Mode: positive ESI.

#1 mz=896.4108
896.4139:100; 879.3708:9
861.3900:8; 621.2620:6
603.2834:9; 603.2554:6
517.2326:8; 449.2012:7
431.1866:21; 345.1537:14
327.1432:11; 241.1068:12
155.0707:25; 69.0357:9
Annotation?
The ion is C40H66NO21+. It comes off at 340 s.
Annotated peaks: 155.0707 C8H11O3+ | 241.1068 C12H17O5+ | 327.1432 C16H23O7+ | 345.1537 C16H25O8+ | 431.1866 C27H27O5+ | 449.2012 C20H33O11+ | 517.2326 C24H37O12+ | 603.2554 C24H43O17+ | 603.2834 C25H47O16+ | 621.2620 C24H45O18+ | 896.4139 precursor

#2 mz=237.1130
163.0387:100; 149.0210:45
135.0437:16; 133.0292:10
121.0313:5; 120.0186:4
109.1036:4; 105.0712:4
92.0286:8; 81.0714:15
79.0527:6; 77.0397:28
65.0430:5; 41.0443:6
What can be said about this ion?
Likely formula C13H16O4 ([M+H]+, ion C13H17O4+). Class: Benzene and substituted derivatives. It comes off at 344 s.
Candidates for C13H16O4 [M+H]+, with the chance of each: 34% Butyl methyl phthalate, CCCCOC(=O)c1ccccc1C(=O)OC | 66% other
Annotated peaks: 77.0397 C6H5+ | 81.0714 C6H9+ | 133.0292 C8H5O2+ | 135.0437 C8H7O2+ | 163.0387 C9H7O3+ (C4H10O lost)

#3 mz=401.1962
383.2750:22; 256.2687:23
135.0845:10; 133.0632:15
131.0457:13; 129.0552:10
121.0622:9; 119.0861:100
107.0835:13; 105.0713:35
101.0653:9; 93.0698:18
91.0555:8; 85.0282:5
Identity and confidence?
The ion is C23H29O6+. It comes off at 344 s.
Annotated peaks: 85.0282 C4H5O2+ | 91.0555 C7H7+ | 93.0698 C7H9+ | 105.0713 C8H9+ | 119.0861 C9H11+ | 129.0552 C6H9O3+

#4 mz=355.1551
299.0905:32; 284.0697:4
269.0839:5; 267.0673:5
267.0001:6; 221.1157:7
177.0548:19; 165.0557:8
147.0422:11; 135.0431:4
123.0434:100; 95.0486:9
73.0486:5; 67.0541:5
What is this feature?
Likely formula C21H22O5 ([M+H]+, ion C21H23O5+). It comes off at 345 s.
Candidates for C21H22O5 [M+H]+, with the chance of each: 9% Dehydroglyasperin C, COc1c2c(cc(O)c1CC=C(C)C)OCC(c1ccc(O)cc1O)=C2 | 8% Edudiol, COc1c(CC=C(C)C)c(O)cc2c1C1Oc3cc(O)ccc3C1CO2 | 4% COc1c2c(cc3c1C1Oc4cc(O)ccc4C1CO3)OC(C)(C)CC2 (in silico) | 79% other
Annotated peaks: 67.0541 C5H7+ | 95.0486 C6H7O+ | 123.0434 C7H7O2+ | 165.0557 C9H9O3+ | 177.0548 C10H9O3+ | 221.1157 C13H17O3+ | 267.0673 C16H11O4+ (C5H12O lost) | 299.0905 C17H15O5+ (C4H8 lost)

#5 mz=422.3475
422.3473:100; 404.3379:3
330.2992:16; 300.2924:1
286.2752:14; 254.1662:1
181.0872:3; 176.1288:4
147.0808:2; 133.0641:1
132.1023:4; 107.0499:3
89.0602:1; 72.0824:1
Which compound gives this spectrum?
Likely formula C22H48NO6 ([M]+, ion C22H48NO6+). It comes off at 348 s.
Candidates for C22H48NO6 [M]+, with the chance of each: 9% CCCCCCCCCCCC[N+](CCOCCO)(CC(O)CO)CC(O)CO (in silico) | 3% CCCCCCCCCCCC[N+](CCOCO)(CCOCO)CCOCCO (in silico) | 88% other
Annotated peaks: 72.0824 C4H10N+ | 107.0499 C7H7O+ | 132.1023 C6H14NO2+ | 133.0641 C9H9O+ | 147.0808 C10H11O+ | 176.1288 C8H18NO3+ | 181.0872 C10H13O3+ | 286.2752 C17H36NO2+ | 300.2924 C18H38NO2+ | 330.2992 C19H40NO3+ (C3H8O3 lost) | 404.3379 C22H46NO5+ (H2O lost) | 422.3473 precursor

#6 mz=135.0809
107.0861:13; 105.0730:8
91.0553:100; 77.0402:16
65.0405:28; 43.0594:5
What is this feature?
Likely formula C9H10O ([M+H]+, ion C9H11O+). Class: Benzene and substituted derivatives. It comes off at 361 s.
Candidates for C9H10O [M+H]+, with the chance of each: 10% 3,4-Dimethylbenzaldehyde, Cc1ccc(C=O)cc1C | 10% 2,4-Dimethylbenzaldehyde, Cc1ccc(C=O)c(C)c1 | 80% other
Annotated peaks: 77.0402 C6H5+ (C3H6O lost) | 91.0553 C7H7+ (C2H4O lost) | 107.0861 C8H11+ (CO lost)

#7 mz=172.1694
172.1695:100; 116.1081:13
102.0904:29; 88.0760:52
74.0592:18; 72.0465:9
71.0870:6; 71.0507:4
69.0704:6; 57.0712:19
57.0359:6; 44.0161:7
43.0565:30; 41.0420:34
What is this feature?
Likely formula C10H21NO ([M+H]+, ion C10H22NO+). It comes off at 364 s.
Candidates for C10H21NO [M+H]+, with the chance of each: 49% Decanamide, CCCCCCCCCC(N)=O | 51% other
Annotated peaks: 57.0712 C4H9+ | 69.0704 C5H9+ | 71.0507 C4H7O+ | 71.0870 C5H11+ | 74.0592 C3H8NO+ (C7H14 lost) | 88.0760 C4H10NO+ (C6H12 lost) | 102.0904 C5H12NO+ (C5H10 lost) | 116.1081 C6H14NO+ (C4H8 lost) | 172.1695 precursor

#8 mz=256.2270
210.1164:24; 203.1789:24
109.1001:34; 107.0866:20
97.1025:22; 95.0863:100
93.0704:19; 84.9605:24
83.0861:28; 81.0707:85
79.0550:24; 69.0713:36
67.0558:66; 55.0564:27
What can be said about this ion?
The ion is C15H30NO2+. It comes off at 365 s.
Annotated peaks: 67.0558 C5H7+ | 69.0713 C5H9+ | 79.0550 C6H7+ | 81.0707 C6H9+ | 83.0861 C6H11+ | 93.0704 C7H9+ | 95.0863 C7H11+ | 97.1025 C7H13+ | 107.0866 C8H11+ | 109.1001 C8H13+ | 203.1789 C15H23+ (2 H2O + NH3 lost)

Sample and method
MS platform: TripleTOF 5600
Sample metadata: run type: pooled QC; method: positive mode, TripleTOF 5600
Title: Nitrogen deposition soil samples
Tags: untargeted soil metabolomics
Repository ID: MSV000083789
